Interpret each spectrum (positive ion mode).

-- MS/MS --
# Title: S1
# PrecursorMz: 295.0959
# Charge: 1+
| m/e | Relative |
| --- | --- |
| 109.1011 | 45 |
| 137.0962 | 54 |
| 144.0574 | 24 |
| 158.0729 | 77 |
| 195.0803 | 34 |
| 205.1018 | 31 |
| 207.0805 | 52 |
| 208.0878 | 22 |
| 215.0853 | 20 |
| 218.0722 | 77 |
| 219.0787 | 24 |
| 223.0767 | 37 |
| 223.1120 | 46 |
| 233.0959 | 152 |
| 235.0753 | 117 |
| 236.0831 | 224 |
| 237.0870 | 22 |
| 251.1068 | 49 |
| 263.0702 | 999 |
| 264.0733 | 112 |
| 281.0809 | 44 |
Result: C18H15O4+; most likely C18H14O4 as [M+H]+. No structure assigned. RT = 2.6 min

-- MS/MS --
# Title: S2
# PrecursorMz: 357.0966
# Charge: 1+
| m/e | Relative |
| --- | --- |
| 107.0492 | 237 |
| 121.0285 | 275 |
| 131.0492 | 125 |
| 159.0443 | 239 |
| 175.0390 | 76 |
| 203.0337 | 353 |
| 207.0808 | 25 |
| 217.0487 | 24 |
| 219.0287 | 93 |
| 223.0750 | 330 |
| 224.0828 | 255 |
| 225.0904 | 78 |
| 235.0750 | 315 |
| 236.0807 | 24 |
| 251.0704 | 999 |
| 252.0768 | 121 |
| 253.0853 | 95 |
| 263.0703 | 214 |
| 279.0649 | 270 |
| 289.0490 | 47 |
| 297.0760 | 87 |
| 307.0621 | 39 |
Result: [M+H]+, C19H16O7, COC(=O)C1(Cc2ccc(O)cc2)OC(=O)C(O)=C1c1ccc(O)cc1, Butyrolactone II [level 2]. RT = 2.7 min

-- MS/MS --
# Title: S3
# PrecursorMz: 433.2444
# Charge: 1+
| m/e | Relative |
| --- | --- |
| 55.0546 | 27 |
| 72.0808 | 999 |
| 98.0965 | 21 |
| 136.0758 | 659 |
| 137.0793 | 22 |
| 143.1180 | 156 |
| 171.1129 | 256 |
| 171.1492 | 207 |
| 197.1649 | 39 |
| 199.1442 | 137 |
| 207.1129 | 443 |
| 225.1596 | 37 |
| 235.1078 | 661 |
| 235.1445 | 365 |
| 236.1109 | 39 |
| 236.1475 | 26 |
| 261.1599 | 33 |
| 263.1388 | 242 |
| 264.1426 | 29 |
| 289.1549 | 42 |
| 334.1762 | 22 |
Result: C22H33N4O5+; most likely C22H32N4O5 as [M+H]+. No structure assigned. RT = 2.7 min.
Ranked candidates for C22H32N4O5 [M+H]+: CC1NC(=O)C(Cc2ccc(O)cc2)NC(=O)C(C(C)C)NC(=O)C(C(C)C)NC1=O (in silico) 0.09; CC1NC(=O)C(C(C)C)NC(=O)C(C(C)C)NC(=O)C(Cc2ccc(O)cc2)NC1=O (in silico) 0.08; other 0.83

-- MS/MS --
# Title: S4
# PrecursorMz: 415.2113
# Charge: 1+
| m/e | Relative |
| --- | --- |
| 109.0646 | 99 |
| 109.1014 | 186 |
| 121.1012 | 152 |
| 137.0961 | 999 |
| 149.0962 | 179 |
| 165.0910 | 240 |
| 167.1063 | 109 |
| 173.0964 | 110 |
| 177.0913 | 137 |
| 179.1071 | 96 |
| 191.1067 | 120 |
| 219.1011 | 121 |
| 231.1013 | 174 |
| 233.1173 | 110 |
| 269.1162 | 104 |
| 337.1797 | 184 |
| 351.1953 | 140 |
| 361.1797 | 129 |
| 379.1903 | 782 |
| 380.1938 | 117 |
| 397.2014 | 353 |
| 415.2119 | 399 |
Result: Composition C24H31O6+; not identified further. RT = 2.7 min

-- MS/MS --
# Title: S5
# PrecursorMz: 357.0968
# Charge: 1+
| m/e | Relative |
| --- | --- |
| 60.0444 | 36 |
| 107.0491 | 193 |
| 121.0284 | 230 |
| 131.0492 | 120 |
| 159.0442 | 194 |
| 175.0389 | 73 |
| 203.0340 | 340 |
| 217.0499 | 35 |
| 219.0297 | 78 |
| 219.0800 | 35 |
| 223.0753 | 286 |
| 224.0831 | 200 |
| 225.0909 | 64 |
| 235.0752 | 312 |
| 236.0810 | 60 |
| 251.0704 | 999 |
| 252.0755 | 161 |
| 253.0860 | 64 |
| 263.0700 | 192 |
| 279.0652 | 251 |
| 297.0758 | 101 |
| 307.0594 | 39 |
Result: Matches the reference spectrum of Butyrolactone II. Formula C19H16O7, ion [M+H]+, structure C1(=O)OC(Cc2ccc(O)cc2)(C(=O)OC)C(c2ccc(O)cc2)=C1O. Ambiguous: COC(=O)C1(Cc2ccc(O)cc2)OC(=O)C(=O)C1c1ccc(O)cc1 fits too. Compound class: Lipids and lipid-like molecules > Fatty Acyls. RT = 2.7 min

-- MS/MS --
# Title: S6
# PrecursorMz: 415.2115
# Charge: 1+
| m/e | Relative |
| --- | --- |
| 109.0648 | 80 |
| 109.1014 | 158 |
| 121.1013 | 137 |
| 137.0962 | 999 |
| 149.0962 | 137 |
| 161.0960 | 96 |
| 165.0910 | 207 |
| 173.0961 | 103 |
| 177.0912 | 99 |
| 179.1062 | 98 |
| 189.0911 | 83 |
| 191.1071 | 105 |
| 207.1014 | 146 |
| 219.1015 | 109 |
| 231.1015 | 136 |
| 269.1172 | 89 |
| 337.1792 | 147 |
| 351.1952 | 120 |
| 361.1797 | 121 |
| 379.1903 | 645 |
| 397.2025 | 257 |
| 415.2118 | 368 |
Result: Composition C24H31O6+; not identified further. RT = 2.8 min

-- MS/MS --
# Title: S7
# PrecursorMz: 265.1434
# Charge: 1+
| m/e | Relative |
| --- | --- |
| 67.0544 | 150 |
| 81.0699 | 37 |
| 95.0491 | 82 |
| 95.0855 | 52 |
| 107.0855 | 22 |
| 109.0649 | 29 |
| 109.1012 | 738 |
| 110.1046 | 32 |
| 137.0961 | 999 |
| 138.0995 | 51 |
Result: Composition C15H21O4+; not identified further. Class: Prenol lipids. RT = 2.8 min

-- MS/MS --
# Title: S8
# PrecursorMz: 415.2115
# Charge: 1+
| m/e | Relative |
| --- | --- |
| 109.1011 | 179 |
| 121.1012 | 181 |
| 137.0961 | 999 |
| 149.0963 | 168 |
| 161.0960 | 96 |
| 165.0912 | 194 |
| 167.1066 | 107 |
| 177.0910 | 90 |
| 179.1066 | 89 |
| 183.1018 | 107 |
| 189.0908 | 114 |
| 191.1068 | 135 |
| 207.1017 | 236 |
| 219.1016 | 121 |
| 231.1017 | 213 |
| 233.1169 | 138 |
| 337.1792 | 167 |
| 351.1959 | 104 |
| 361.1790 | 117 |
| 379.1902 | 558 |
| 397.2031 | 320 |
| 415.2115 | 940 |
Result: C24H31O6+; most likely C24H30O6 as [M+H]+. No structure assigned. RT = 2.8 min

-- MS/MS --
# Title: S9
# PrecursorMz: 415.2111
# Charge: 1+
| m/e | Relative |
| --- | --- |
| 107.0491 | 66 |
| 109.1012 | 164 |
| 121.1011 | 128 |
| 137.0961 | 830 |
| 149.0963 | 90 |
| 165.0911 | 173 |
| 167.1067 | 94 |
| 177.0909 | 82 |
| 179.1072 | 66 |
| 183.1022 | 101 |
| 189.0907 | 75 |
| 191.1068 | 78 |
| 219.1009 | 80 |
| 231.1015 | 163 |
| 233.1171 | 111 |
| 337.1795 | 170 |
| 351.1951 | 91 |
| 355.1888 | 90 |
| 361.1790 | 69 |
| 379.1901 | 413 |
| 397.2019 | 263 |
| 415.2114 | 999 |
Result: Composition C24H31O6+; not identified further. RT = 2.9 min

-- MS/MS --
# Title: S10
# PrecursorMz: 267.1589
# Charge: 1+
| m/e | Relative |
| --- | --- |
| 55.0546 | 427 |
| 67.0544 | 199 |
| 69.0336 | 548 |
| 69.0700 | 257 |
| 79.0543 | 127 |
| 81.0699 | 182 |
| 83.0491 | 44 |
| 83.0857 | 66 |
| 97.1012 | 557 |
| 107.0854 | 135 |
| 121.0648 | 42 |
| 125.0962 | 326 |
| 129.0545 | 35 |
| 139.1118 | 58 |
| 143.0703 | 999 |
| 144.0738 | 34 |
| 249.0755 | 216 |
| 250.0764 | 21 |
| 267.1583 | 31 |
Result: Composition C15H23O4+; not identified further. RT = 3.0 min

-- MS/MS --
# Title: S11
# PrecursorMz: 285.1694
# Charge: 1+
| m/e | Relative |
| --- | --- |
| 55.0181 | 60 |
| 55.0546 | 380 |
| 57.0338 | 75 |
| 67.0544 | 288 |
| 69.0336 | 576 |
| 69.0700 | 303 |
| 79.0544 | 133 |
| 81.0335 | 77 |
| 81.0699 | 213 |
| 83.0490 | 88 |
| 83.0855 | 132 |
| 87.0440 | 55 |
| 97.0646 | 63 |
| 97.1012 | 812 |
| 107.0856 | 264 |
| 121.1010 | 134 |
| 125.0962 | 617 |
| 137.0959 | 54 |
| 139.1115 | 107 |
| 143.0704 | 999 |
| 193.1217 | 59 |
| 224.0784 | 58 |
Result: Composition C15H25O5+; not identified further. RT = 3.0 min

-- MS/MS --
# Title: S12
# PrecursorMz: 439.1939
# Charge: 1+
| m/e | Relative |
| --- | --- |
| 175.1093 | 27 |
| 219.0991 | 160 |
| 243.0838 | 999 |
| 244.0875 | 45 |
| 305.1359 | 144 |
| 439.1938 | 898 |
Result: Composition C20H32NaO9+; not identified further. RT = 3.1 min

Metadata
Organism: Aspergillus sp.
MS platform: LTQ Orbitrap XL
This injection: strain: MEXU 27854; genome: JAGMTT000000000
Title: Acapulco Bay Aspergillus sp ACA9 for publication
